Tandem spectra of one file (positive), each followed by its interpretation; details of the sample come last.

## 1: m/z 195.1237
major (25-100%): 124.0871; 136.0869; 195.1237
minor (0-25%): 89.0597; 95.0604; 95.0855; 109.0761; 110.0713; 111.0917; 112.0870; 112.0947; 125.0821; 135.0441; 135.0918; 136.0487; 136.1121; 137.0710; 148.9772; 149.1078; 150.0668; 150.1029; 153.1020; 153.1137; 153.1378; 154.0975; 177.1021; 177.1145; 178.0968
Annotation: Best ion formula, uncertain: C9H15N4O+. This ion alone may not settle the call. tR 7.7 min.
Peak assignments: 195.1237 C9H15N4O+ (precursor) | 178.0968 C9H12N3O+ loss of NH3 | 154.0975 C7H12N3O+ loss of C2H3N | 153.1137 C7H13N4+ loss of C2H2O | 153.1020 C8H13N2O+ loss of CH2N2 | 150.1029 C8H12N3+ loss of CH3NO | 137.0710 C7H9N2O+ loss of C2H6N2 | 136.0869 C7H10N3+ loss of C2H5NO | 135.0918 C8H11N2+ loss of CH4N2O | 124.0871 C6H10N3+ loss of C3H5NO | 112.0870 C5H10N3+ loss of C4H5NO | 111.0917 C6H11N2+ loss of C3H4N2O | 110.0713 C5H8N3+ loss of C4H7NO | 109.0761 C6H9N2+ loss of C3H6N2O | 95.0855 C7H11+ | 95.0604 C5H7N2+

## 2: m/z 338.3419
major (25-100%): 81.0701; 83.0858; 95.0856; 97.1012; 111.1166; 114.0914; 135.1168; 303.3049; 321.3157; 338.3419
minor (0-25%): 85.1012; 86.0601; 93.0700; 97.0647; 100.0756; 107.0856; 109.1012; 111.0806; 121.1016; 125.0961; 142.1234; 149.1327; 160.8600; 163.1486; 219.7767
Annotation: The ion is C22H44NO+. Likely class: Fatty Acyls. tR 5.8 min.
Peak assignments: 338.3419 C22H44NO+ (precursor) | 321.3157 C22H41O+ loss of NH3 | 303.3049 C22H39+ loss of H2O + NH3 | 163.1486 C12H19+ | 149.1327 C11H17+ | 142.1234 C8H16NO+ | 135.1168 C10H15+ | 125.0961 C8H13O+ | 121.1016 C9H13+ | 114.0914 C6H12NO+ | 111.1166 C8H15+ | 111.0806 C7H11O+ | 109.1012 C8H13+ | 107.0856 C8H11+ | 100.0756 C5H10NO+ | 97.1012 C7H13+ | 97.0647 C6H9O+ | 95.0856 C7H11+ | 93.0700 C7H9+ | 86.0601 C4H8NO+ | 85.1012 C6H13+ | 83.0858 C6H11+ | 81.0701 C6H9+

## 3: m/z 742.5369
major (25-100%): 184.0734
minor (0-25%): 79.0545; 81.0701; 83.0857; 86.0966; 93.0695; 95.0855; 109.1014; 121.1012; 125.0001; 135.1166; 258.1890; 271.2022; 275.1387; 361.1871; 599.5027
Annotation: The ion is C41H77NO8P+. tR 5.8 min.
Peak assignments: 599.5027 C39H67O4+ | 184.0734 C5H15NO4P+ | 125.0001 C2H6O4P+ | 95.0855 C7H11+ | 86.0966 C5H12N+

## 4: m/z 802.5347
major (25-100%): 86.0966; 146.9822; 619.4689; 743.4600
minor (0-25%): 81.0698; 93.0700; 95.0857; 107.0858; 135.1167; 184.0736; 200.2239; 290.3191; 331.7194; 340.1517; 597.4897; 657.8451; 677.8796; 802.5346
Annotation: Lipid PC 36:5 (C44H78NO8P, [M+Na]+); chains and positions are not fixed. tR 5.5 min.
Peak assignments: 802.5346 C44H78NNaO8P+ (precursor) | 743.4600 C41H69NaO8P+ loss of C3H9N | 597.4897 C39H65O4+ | 146.9822 C2H5NaO4P+ | 135.1167 C10H15+ | 107.0858 C8H11+ | 95.0857 C7H11+ | 93.0700 C7H9+ | 86.0966 C5H12N+ | 81.0698 C6H9+

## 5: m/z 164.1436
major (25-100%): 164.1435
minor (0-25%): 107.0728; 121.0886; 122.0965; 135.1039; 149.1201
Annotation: Likely formula C11H17N ([M+H]+, ion C11H18N+). tR 1.8 min.
Peak assignments: 164.1435 C11H18N+ (precursor) | 149.1201 C10H15N+• | 122.0965 C8H12N+ loss of C3H6 | 121.0886 C8H11N+• | 107.0728 C7H9N+•

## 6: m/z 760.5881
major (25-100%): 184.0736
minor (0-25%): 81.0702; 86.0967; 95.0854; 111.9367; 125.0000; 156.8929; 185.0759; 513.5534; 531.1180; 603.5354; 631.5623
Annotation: Lipid: PC 34:1 (C42H82NO8P, [M+H]+). tR 5.6 min.
Peak assignments: 603.5354 C39H71O4+ | 184.0736 C5H15NO4P+ | 86.0967 C5H12N+

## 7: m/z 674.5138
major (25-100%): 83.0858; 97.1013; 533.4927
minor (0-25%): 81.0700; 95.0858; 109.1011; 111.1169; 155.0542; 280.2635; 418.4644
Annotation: The ion is C37H73NO7P+. tR 5.6 min.
Peak assignments: 533.4927 C35H65O3+ | 280.2635 C18H34NO+ | 111.1169 C8H15+ | 109.1011 C8H13+ | 97.1013 C7H13+ | 95.0858 C7H11+ | 83.0858 C6H11+ | 81.0700 C6H9+

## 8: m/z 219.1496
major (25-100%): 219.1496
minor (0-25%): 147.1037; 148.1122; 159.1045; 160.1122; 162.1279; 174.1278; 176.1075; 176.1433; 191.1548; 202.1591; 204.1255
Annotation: Likely formula C13H18N2O ([M+H]+, ion C13H19N2O+). tR 1.7 min.
Peak assignments: 219.1496 C13H19N2O+ (precursor) | 191.1548 C12H19N2+ loss of CO | 176.1433 C12H18N+ loss of HNCO | 176.1075 C11H14NO+ loss of C2H5N | 174.1278 C12H16N+ loss of CH3NO | 162.1279 C11H16N+ loss of C2H3NO | 160.1122 C11H14N+ loss of C2H5NO | 148.1122 C10H14N+ loss of C3H5NO

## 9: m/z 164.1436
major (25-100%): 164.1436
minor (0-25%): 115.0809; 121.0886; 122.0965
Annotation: Likely formula C11H17N ([M+H]+, ion C11H18N+). tR 2.1 min.
Peak assignments: 164.1436 C11H18N+ (precursor) | 122.0965 C8H12N+ loss of C3H6

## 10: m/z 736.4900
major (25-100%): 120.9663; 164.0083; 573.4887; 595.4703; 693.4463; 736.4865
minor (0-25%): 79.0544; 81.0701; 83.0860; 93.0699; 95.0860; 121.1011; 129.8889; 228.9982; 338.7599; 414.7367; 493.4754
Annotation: Likely formula C39H72NO8P ([M+Na]+, ion C39H72NNaO8P+). tR 7.7 min.
Peak assignments: 736.4865 C39H72NNaO8P+ (precursor) | 693.4463 C37H67NaO8P+ loss of C2H5N | 573.4887 C37H65O4+ | 164.0083 C2H8NNaO4P+ | 121.1011 C9H13+ | 93.0699 C7H9+ | 81.0701 C6H9+ | 79.0544 C6H7+

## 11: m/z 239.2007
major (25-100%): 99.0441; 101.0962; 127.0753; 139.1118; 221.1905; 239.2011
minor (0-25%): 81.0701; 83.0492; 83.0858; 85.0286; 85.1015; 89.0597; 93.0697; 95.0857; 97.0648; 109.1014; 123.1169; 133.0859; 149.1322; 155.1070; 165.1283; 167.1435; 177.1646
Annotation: The ion is C15H27O2+. tR 5.3 min.
Peak assignments: 239.2011 C15H27O2+ (precursor) | 221.1905 C15H25O+ loss of H2O | 177.1646 C13H21+ loss of C2H6O2 | 167.1435 C11H19O+ loss of C4H8O | 165.1283 C11H17O+ loss of C4H10O | 155.1070 C9H15O2+ loss of C6H12 | 149.1322 C11H17+ loss of C4H10O2 | 139.1118 C9H15O+ | 127.0753 C7H11O2+ | 123.1169 C9H15+ | 109.1014 C8H13+ | 101.0962 C6H13O+ | 99.0441 C5H7O2+ | 97.0648 C6H9O+ | 95.0857 C7H11+ | 93.0697 C7H9+ | 85.0286 C4H5O2+ | 83.0858 C6H11+ | 83.0492 C5H7O+ | 81.0701 C6H9+

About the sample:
Species: Cucumis melo
Acquired on: q-exactive
Material: root
Treatment: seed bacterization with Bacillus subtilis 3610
Time: 45 days plant
Data set: Bacterized plants 2 - control and 3610
Tags: Bacillus, melon
